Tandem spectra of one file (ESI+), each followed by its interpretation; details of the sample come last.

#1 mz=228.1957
81.0700; 50 C6H9+ | 83.0858; 39 C6H11+ | 95.0856; 100 C7H11+ | 97.1012; 27 C7H13+ | 109.1012; 63 C8H13+ | 111.0804; 15 C7H11O+ | 119.0855; 20 C9H11+ | 133.1013; 22 C10H13+ | 147.1168; 18 C11H15+ | 151.1483; 18 C11H19+ | 175.1482; 91 C13H19+ | 193.1590; 37 C13H21O+ | 211.1693; 14 C13H23O2+ | 228.1963; 16 precursor
Call: Ion formula C13H26NO2+; adduct and structure open. (p = 1.00). It comes off at 3.8 min.

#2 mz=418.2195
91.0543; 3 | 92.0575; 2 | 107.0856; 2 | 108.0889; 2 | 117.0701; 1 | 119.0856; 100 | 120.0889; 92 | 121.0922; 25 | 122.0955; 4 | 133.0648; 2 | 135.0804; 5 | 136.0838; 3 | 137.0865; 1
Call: Unknown. It comes off at 4.5 min.

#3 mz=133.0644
79.0544; 17 C6H7+ | 81.0701; 1 | 87.0999; 1 | 88.0215; 3 | 89.0021; 2 | 91.0544; 1 | 95.0491; 1 | 98.0073; 2 | 103.0543; 7 C8H7+ | 105.0699; 51 C8H9+ | 109.0651; 1 | 117.9598; 1 | 123.0804; 21 | 133.0649; 100 precursor
Call: Ion formula C9H9O+; adduct and structure open. (p = 1.00). It comes off at 4.7 min.

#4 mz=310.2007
135.0804; 5 C9H11O+ | 145.0649; 2 | 163.0755; 100 C10H11O2+ | 173.0711; 2 | 191.1067; 2 | 205.1225; 82 C13H17O2+ | 233.1537; 1 | 265.1798; 10 C16H25O3+
Call: Ion formula probably C17H28NO4+. This ion alone may not settle the call. (p = 0.77). It comes off at 4.3 min.

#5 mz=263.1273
83.0493; 4 | 85.0649; 2 | 95.0491; 5 C6H7O+ | 105.0701; 2 | 107.0855; 6 C8H11+ | 111.0442; 1 | 113.0597; 15 C6H9O2+ | 123.0804; 1 | 133.0648; 100 C9H9O+ | 151.0754; 7 C9H11O2+ | 263.1276; 12 precursor
Call: Ion formula C15H19O4+; adduct and structure open. (p = 1.00). It comes off at 4.8 min.

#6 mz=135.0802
79.0544; 9 C6H7+ | 85.8854; 1 | 91.0542; 21 C7H7+ | 93.0701; 4 | 94.0396; 1 | 105.0701; 12 C8H9+ | 107.0493; 4 | 107.0856; 100 C8H11+ | 109.0648; 3 | 115.0545; 13 | 117.0698; 13 C9H9+ | 135.0805; 84 precursor
Call: Ion formula C9H11O+; adduct and structure open. (p = 1.00). It comes off at 4.4 min.

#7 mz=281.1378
81.0337; 5 C5H5O+ | 83.0493; 10 C5H7O+ | 85.0285; 10 C4H5O2+ | 87.0441; 2 | 91.0390; 6 C3H7O3+ | 91.0542; 2 | 99.0441; 3 | 105.0699; 2 | 107.0856; 48 C8H11+ | 111.0441; 10 C6H7O2+ | 119.0856; 8 C9H11+ | 129.0546; 9 C6H9O3+ | 135.0804; 100 C9H11O+ | 147.0652; 8 C6H11O4+
Call: Ion formula C15H21O5+; adduct and structure open. (p = 0.99). It comes off at 4.5 min.
Structure candidates for C15H22O6 [M+H-H2O]+, most likely first: Cc1ccc(C2OC(CO)C(O)C(C(O)CO)O2)cc1C: 0.09; Cc1ccc(C2OCC(O)C(C(O)C(O)CO)O2)c(C)c1: 0.05; none of these: 0.86

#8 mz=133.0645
79.0544; 17 C6H7+ | 81.0699; 1 | 88.0216; 1 | 89.0022; 1 | 91.0542; 1 | 95.0491; 1 | 103.0542; 6 C8H7+ | 105.0699; 49 C8H9+ | 109.0647; 1 | 123.0804; 22 | 133.0648; 100 precursor
Call: Ion formula C9H9O+; adduct and structure open. (p = 1.00). It comes off at 4.6 min.

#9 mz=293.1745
95.0856; 2 | 121.0649; 2 | 135.0804; 6 C9H11O+ | 149.0599; 5 C9H9O2+ | 163.0755; 100 C10H11O2+ | 163.1120; 2 | 173.0718; 4 | 181.0967; 3 | 191.1068; 23 C12H15O2+ | 205.1226; 20 C13H17O2+ | 233.1542; 5 C15H21O2+ | 252.1931; 2 | 275.2003; 3 | 293.1723; 3 precursor
Call: Ion formula C17H25O4+; adduct and structure open. (p = 0.98). It comes off at 4.4 min.

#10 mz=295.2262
81.0701; 15 C6H9+ | 95.0855; 20 C7H11+ | 109.1014; 10 C8H13+ | 119.0856; 13 C9H11+ | 121.1013; 11 C9H13+ | 133.1010; 19 C10H13+ | 147.1166; 11 C11H15+ | 161.1326; 13 C12H17+ | 231.2106; 22 C17H27+ | 241.1951; 15 C18H25+ | 249.2212; 16 C17H29O+ | 259.2052; 35 C18H27O+ | 277.2159; 100 C18H29O2+ | 295.2255; 11 precursor
Call: Ion formula C18H31O3+; adduct and structure open. (p = 1.00). It comes off at 5.0 min.

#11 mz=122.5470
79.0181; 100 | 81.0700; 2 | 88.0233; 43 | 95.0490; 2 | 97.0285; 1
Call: Unknown. It comes off at 4.1 min.

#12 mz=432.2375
106.0498; 16 C3H8NO3+ | 107.0855; 9 C8H11+ | 116.0342; 6 C4H6NO3+ | 119.0855; 100 C9H11+ | 133.0647; 32 C9H9O+ | 134.0683; 6 | 135.0803; 32 C9H11O+ | 145.0607; 31 | 146.0645; 7 | 281.2658; 6 | 299.2767; 9 | 327.2716; 13 | 396.2949; 6 | 414.3035; 12
Call: Ion formula C24H34NO6+; adduct and structure open. (p = 0.99). It comes off at 5.1 min.

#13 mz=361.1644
83.0493; 7 C5H7O+ | 113.0597; 21 C6H9O2+ | 181.0860; 13 C10H13O3+ | 219.1019; 19 C13H15O3+ | 221.1174; 8 C13H17O3+ | 233.0809; 36 C13H13O4+ | 235.0966; 34 C13H15O4+ | 245.1172; 12 C15H17O3+ | 247.0965; 53 C14H15O4+ | 249.1119; 10 C14H17O4+ | 273.1121; 11 C16H17O4+ | 291.1221; 8 C16H19O5+ | 301.1067; 7 C17H17O5+ | 361.1647; 100 precursor
Call: Ion formula C20H25O6+; adduct and structure open. (p = 1.00). It comes off at 4.2 min.

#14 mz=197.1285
84.0446; 100 C4H6NO+ | 86.0966; 99 C5H12N+ | 96.0445; 5 C5H6NO+ | 113.0710; 6 C5H9N2O+ | 129.0659; 17 C5H9N2O2+ | 141.0659; 8 C6H9N2O2+ | 152.1071; 8 C9H14NO+ | 155.0817; 1 | 197.1287; 15 precursor
Call: Ion formula C10H17N2O2+; adduct and structure open. Class: Carboxylic acids and derivatives. (p = 0.93). It comes off at 1.8 min.

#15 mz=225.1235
84.0445; 55 C4H6NO+ | 84.0808; 1 | 86.0965; 100 C5H12N+ | 113.0708; 3 | 114.0915; 2 | 129.0658; 10 C5H9N2O2+ | 141.0658; 8 C6H9N2O2+ | 152.1073; 2 | 169.1340; 1 | 179.1181; 2 | 197.1285; 37 C10H17N2O2+ | 207.1131; 2 | 225.1238; 9 precursor
Call: Ion formula C11H17N2O3+; adduct and structure open. (p = 1.00). It comes off at 1.6 min.
Structure candidates, most likely first: Pyroglutamylleucine, CC(C)CC(NC(=O)C1CCC(=O)N1)C(=O)O as [M+H-H2O]+: 0.14; CC(C)CC1NC(=O)C(CCC(=O)O)NC1=O as [M+H-H2O]+: 0.13; CC(C)CC1NC(=O)C2CC(=O)CN2C1=O as [M+H]+ (in silico): 0.03; none of these: 0.70

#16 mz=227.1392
86.0602; 52 C4H8NO+ | 86.0966; 100 C5H12N+ | 96.0445; 2 | 114.0550; 5 C5H8NO2+ | 114.0913; 3 | 124.1122; 5 C8H14N+ | 136.1119; 2 | 153.1387; 34 C9H17N2+ | 166.0866; 2 | 181.1337; 46 C10H17N2O+ | 182.1177; 2 | 199.1439; 11 C10H19N2O2+ | 209.1291; 10 C11H17N2O2+ | 227.1395; 98 precursor
Call: Likely formula C11H18N2O3 ([M+H]+, ion C11H19N2O3+). Class: Carboxylic acids and derivatives. (p = 0.98). It comes off at 1.7 min.
Structure candidates for C11H18N2O3 [M+H]+, most likely first: CC(C)CC1NC(=O)C2C(O)CCN2C1=O: 0.27; cyclo(L-Leu-L-4-Hyp), CC(C)CC1NC(=O)C2CC(O)CN2C1=O: 0.12; cyclo(2-Hydroxy-Pro-Leu), CC(C)CC1NC(=O)C2(O)CCCN2C1=O: 0.09; CCC(C)C1NC(=O)C2C(O)CCN2C1=O: 0.06; CC(C)CC1N=C(O)C2CCC(O)N2C1=O: 0.06; none of these: 0.40

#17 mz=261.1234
86.0601; 41 C4H8NO+ | 86.0965; 1 | 114.0551; 2 C5H8NO2+ | 120.0808; 100 C8H10N+ | 148.0760; 1 C9H10NO+ | 158.0964; 2 | 160.1121; 3 C11H14N+ | 170.0687; 4 | 170.0965; 6 C12H12N+ | 187.1230; 20 C12H15N2+ | 215.1181; 28 C13H15N2O+ | 233.1284; 13 | 243.1126; 5 | 261.1232; 81 precursor
Call: Level 3: C14H16N2O3 | [M+H]+ | cyclo(-L-Phe-D-6-Hyp) or isomer | O=C1C(Cc2ccccc2)NC(=O)C2(O)CCCN12. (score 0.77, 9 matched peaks). It comes off at 1.8 min.

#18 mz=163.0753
79.0546; 1 | 91.0543; 4 C7H7+ | 105.0334; 3 | 105.0702; 1 | 107.0491; 5 C7H7O+ | 107.0856; 13 C8H11+ | 115.0543; 4 C9H7+ | 117.0700; 11 C9H9+ | 135.0805; 100 C9H11O+ | 139.9820; 1 | 145.0648; 10 C10H9O+ | 147.0805; 7 | 163.0755; 93 precursor
Call: Ion formula C10H11O2+; adduct and structure open. (p = 1.00). It comes off at 4.2 min.

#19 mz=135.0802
79.0543; 3 | 91.0543; 10 C7H7+ | 105.0700; 10 C8H9+ | 107.0492; 3 | 107.0856; 100 C8H11+ | 109.0649; 4 C7H9O+ | 135.0805; 13 precursor
Call: Ion formula C9H11O+; adduct and structure open. (p = 1.00). It comes off at 4.6 min.

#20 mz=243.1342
81.0700; 4 C6H9+ | 84.0445; 69 C4H6NO+ | 84.0809; 3 | 86.0965; 100 C5H12N+ | 102.0913; 40 C5H12NO+ | 123.1168; 13 C9H15+ | 129.0658; 9 C5H9N2O2+ | 132.1019; 70 C6H14NO2+ | 141.0658; 8 C6H9N2O2+ | 193.1385; 7 | 197.1284; 60 C10H17N2O2+ | 202.1073; 3 | 225.1234; 3 | 243.1337; 13 precursor
Call: Ion formula C11H19N2O4+; adduct and structure open. (p = 1.00). It comes off at 1.8 min.
Structure candidates, most likely first: Pyroglutamylleucine, CC(C)CC(NC(=O)C1CCC(=O)N1)C(=O)O as [M+H]+: 0.22; CC(C)CC1NC(=O)C(CCC(=O)O)NC1=O as [M+H]+: 0.11; Glu-Leu, CC(C)CC(NC(=O)C(N)CCC(=O)O)C(=O)O as [M+H-H2O]+: 0.06; PyroglutamylIsoleucine, CCC(C)C(NC(=O)C1CCC(=O)N1)C(=O)O as [M+H]+: 0.04; none of these: 0.57

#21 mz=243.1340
81.0700; 3 | 84.0445; 67 C4H6NO+ | 86.0965; 100 C5H12N+ | 102.0914; 29 C5H12NO+ | 113.0710; 2 | 123.1168; 11 C9H15+ | 129.0659; 10 C5H9N2O2+ | 132.1019; 79 C6H14NO2+ | 141.0658; 9 C6H9N2O2+ | 193.1384; 5 | 197.1284; 77 C10H17N2O2+ | 202.1073; 3 | 225.1236; 4 | 243.1339; 18 precursor
Call: Ion formula C11H19N2O4+; adduct and structure open. Class: Carboxylic acids and derivatives. (p = 1.00). It comes off at 1.9 min.

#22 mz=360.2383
81.0701; 7 C6H9+ | 84.0808; 6 C5H10N+ | 86.0965; 12 C5H12N+ | 102.0914; 39 C5H12NO+ | 106.0862; 5 C4H12NO2+ | 115.0391; 5 C5H7O3+ | 123.1169; 20 C9H15+ | 143.1180; 3 | 146.1176; 63 C7H16NO2+ | 155.0820; 3 | 159.0653; 16 C7H11O4+ | 172.1332; 3 C9H18NO2+ | 260.1497; 5 C12H22NO5+ | 360.2382; 100 precursor
Call: Likely formula C18H33NO6 ([M+H]+, ion C18H34NO6+). (p = 0.98). It comes off at 2.0 min.
Structure candidates for C18H33NO6 [M+H]+, most likely first: COC(=O)CCC(=O)OC1CC(C)(C)N(OCC(C)(C)O)C(C)(C)C1: 0.04; CC(C)(O)CON1C(C)(C)CC(OC(=O)CCCC(=O)O)CC1(C)C: 0.03; CC1(C)CC(O)CC(C)(C)N1CCOCCOC(=O)CCCC(=O)O (in silico): 0.03; none of these: 0.90

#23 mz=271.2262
81.0700; 46 C6H9+ | 83.0856; 46 C6H11+ | 95.0855; 100 C7H11+ | 97.1012; 31 C7H13+ | 109.1012; 63 C8H13+ | 111.1169; 23 C8H15+ | 121.1011; 19 C9H13+ | 123.1168; 29 C9H15+ | 135.1168; 26 C10H15+ | 137.1323; 13 C10H17+ | 207.2108; 18 C15H27+ | 217.1950; 18 C16H25+ | 235.2059; 17 C16H27O+ | 271.2282; 45 precursor
Call: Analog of 8-hydroxy-8-(3-octyloxiran-2-yl)octanoic acid (CCCCCCCCC1OC1C(O)CCCCCCC(=O)O); mass difference -44.0262, -C2H4O. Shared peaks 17, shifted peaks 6. Ion C16H31O3+, neutral C16H30O3. The link is tentative. It comes off at 5.1 min.

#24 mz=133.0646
79.0544; 17 C6H7+ | 87.1001; 1 | 88.0217; 3 | 89.0021; 2 | 91.0543; 1 | 95.0491; 1 | 98.0073; 1 | 103.0543; 6 C8H7+ | 105.0700; 48 C8H9+ | 109.0651; 1 | 123.0804; 23 | 133.0649; 100 precursor
Call: Ion formula C9H9O+; adduct and structure open. (p = 1.00). It comes off at 5.2 min.

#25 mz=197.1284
84.0445; 11 C4H6NO+ | 86.0965; 11 C5H12N+ | 98.0600; 3 C5H8NO+ | 100.0756; 4 C5H10NO+ | 113.0709; 1 C5H9N2O+ | 124.1121; 7 C8H14N+ | 129.0658; 2 C5H9N2O2+ | 141.0657; 1 C6H9N2O2+ | 141.1385; 5 C8H17N2+ | 152.1069; 2 C9H14NO+ | 154.0736; 2 | 169.1335; 19 C9H17N2O+ | 180.1018; 2 C10H14NO2+ | 197.1283; 100 precursor
Call: Ion formula C10H17N2O2+; adduct and structure open. (p = 1.00). It comes off at 1.4 min.

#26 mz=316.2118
81.0700; 6 C6H9+ | 84.0808; 4 | 102.0913; 100 C5H12NO+ | 115.0389; 4 C5H7O3+ | 123.1167; 23 C9H15+ | 128.1068; 4 C7H14NO+ | 133.0493; 1 | 184.1695; 2 | 316.2116; 52 precursor
Call: Likely formula C16H29NO5 ([M+H]+, ion C16H30NO5+). Class: Fatty Acyls. (p = 0.91). It comes off at 1.6 min.
Structure candidates for C16H29NO5 [M+H]+, most likely first: COC(=O)CCC(=O)OCCN1C(C)(C)CC(O)CC1(C)C: 0.11; CC1(C)CC(OC(=O)CCCC(=O)O)CC(C)(C)N1CCO (in silico): 0.03; COC(=O)CCC(=O)OC1CC(C)(C)N(CCO)C(C)(C)C1 (in silico): 0.03; none of these: 0.83

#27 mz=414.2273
83.0493; 6 C5H7O+ | 85.0285; 3 | 91.0541; 2 | 107.0855; 5 C8H11+ | 111.0441; 11 C6H7O2+ | 119.0855; 100 C9H11+ | 129.0545; 2 | 133.0649; 4 C9H9O+ | 135.0804; 12 C9H11O+ | 177.0910; 2 | 181.1008; 2 | 261.1121; 3 | 263.1276; 10 C15H19O4+ | 396.1265; 9
Call: Ion formula C24H32NO5+; adduct and structure open. (p = 0.96). It comes off at 5.2 min.

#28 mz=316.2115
81.0700; 6 C6H9+ | 84.0809; 5 C5H10N+ | 86.0965; 1 | 102.0913; 100 C5H12NO+ | 115.0390; 5 C5H7O3+ | 116.0705; 3 | 123.1168; 23 C9H15+ | 128.1069; 4 | 133.0494; 1 | 173.1285; 1 | 176.0918; 1 | 184.1696; 2 | 216.1232; 5 C10H18NO4+ | 316.2118; 55 precursor
Call: Likely formula C16H29NO5 ([M+H]+, ion C16H30NO5+). Class: Fatty Acyls. (p = 0.90). It comes off at 1.5 min.
Structure candidates for C16H29NO5 [M+H]+, most likely first: COC(=O)CCC(=O)OCCN1C(C)(C)CC(O)CC1(C)C: 0.11; CC1(C)CC(OC(=O)CCCC(=O)O)CC(C)(C)N1CCO (in silico): 0.03; COC(=O)CCC(=O)OC1CC(C)(C)N(CCO)C(C)(C)C1 (in silico): 0.03; none of these: 0.83

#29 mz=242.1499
84.0445; 29 C4H6NO+ | 86.0965; 72 C5H12N+ | 105.0336; 1 | 113.0710; 2 | 129.0658; 11 C5H9N2O2+ | 129.1022; 20 C6H13N2O+ | 131.1180; 2 | 141.0659; 8 C6H9N2O2+ | 152.1068; 2 | 197.1285; 100 C10H17N2O2+ | 225.1236; 16 C11H17N2O3+
Call: Ion formula C11H20N3O3+; adduct and structure open. Class: Carboxylic acids and derivatives. (p = 1.00). It comes off at 1.4 min.
Structure candidates for C11H19N3O3 [M+H]+, most likely first: CC(C)CC1NC(=O)C(CCC(N)=O)NC1=O: 0.30; CC(C)CC(NC(=O)C1CCC(=O)N1)C(N)=O: 0.06; CC(C)CC(N)C(=O)NC(=O)C1CCC(=O)N1 (in silico): 0.03; none of these: 0.61

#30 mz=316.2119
81.0700; 6 C6H9+ | 84.0809; 4 C5H10N+ | 102.0913; 100 C5H12NO+ | 115.0389; 4 C5H7O3+ | 123.1168; 23 C9H15+ | 128.1069; 4 | 133.0494; 1 | 184.1696; 2 | 316.2117; 58 precursor
Call: Likely formula C16H29NO5 ([M+H]+, ion C16H30NO5+). (p = 0.91). It comes off at 1.7 min.
Structure candidates for C16H29NO5 [M+H]+, most likely first: COC(=O)CCC(=O)OCCN1C(C)(C)CC(O)CC1(C)C: 0.11; CC1(C)CC(OC(=O)CCCC(=O)O)CC(C)(C)N1CCO (in silico): 0.03; COC(=O)CCC(=O)OC1CC(C)(C)N(CCO)C(C)(C)C1 (in silico): 0.03; none of these: 0.83

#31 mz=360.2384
76.0759; 4 C3H10NO+ | 81.0701; 8 C6H9+ | 84.0809; 7 C5H10N+ | 87.0442; 4 C4H7O2+ | 102.0912; 5 C5H12NO+ | 115.0390; 4 C5H7O3+ | 116.1070; 64 C6H14NO+ | 123.1168; 20 C9H15+ | 129.0911; 5 C7H13O2+ | 145.0496; 4 C6H9O4+ | 159.0652; 16 C7H11O4+ | 176.0918; 12 C7H14NO4+ | 216.1232; 75 C10H18NO4+ | 360.2383; 100 precursor
Call: Likely formula C18H33NO6 ([M+H]+, ion C18H34NO6+). (p = 0.91). It comes off at 1.6 min.

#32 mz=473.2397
86.0600; 4 C4H8NO+ | 86.0965; 5 C5H12N+ | 98.0601; 23 C5H8NO+ | 116.0706; 28 C5H10NO2+ | 126.0550; 24 C6H8NO2+ | 136.0757; 66 C8H10NO+ | 167.1179; 9 C9H15N2O+ | 195.1128; 13 C10H15N2O2+ | 233.1285; 57 C13H17N2O2+ | 261.1233; 38 C14H17N2O3+ | 279.1337; 23 C14H19N2O4+ | 358.1762; 18 C19H24N3O4+ | 376.1866; 20 C19H26N3O5+ | 473.2401; 100 precursor
Call: Likely formula C24H32N4O6 ([M+H]+, ion C24H33N4O6+). (p = 0.99). It comes off at 1.7 min.
Structure candidates for C24H32N4O6 [M+H]+, most likely first: O=C(O)C1CCCN1C(=O)C(Cc1ccc(O)cc1)NC(=O)C1CCCN1C(=O)C1CCCN1 (in silico): 0.23; none of these: 0.77

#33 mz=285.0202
92.0493; 7 C6H6N+ from *c1ccc(N)cc1 | 108.0443; 36 C6H6NO+ | 110.0599; 2 C6H8NO+ | 130.0165; 4 C4H5ClN3+ from *Nc1ccc(Cl)nn1 | 156.0112; 100 C6H6NO2S+ from *S(=O)(=O)c1ccc(N)cc1 | 285.0201; 17 precursor
Call: Neutral formula C10H9ClN4O2S ([M+H]+); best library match Sulfachloropyridazine, SMILES Nc1ccc(S(=O)(=O)Nc2ccc(Cl)nn2)cc1. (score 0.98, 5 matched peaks). It comes off at 2.2 min.

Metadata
Organism or sample type: Homo sapiens
Instrument: Q Exactive
Preparation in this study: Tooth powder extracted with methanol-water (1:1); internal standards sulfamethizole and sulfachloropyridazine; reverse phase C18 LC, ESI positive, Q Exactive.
Clinical group: no disease reported
Material: tooth powder
Extract: methanol-water (1:1)
Method: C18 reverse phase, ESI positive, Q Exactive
Title: phase2 1000 teeth
Accession: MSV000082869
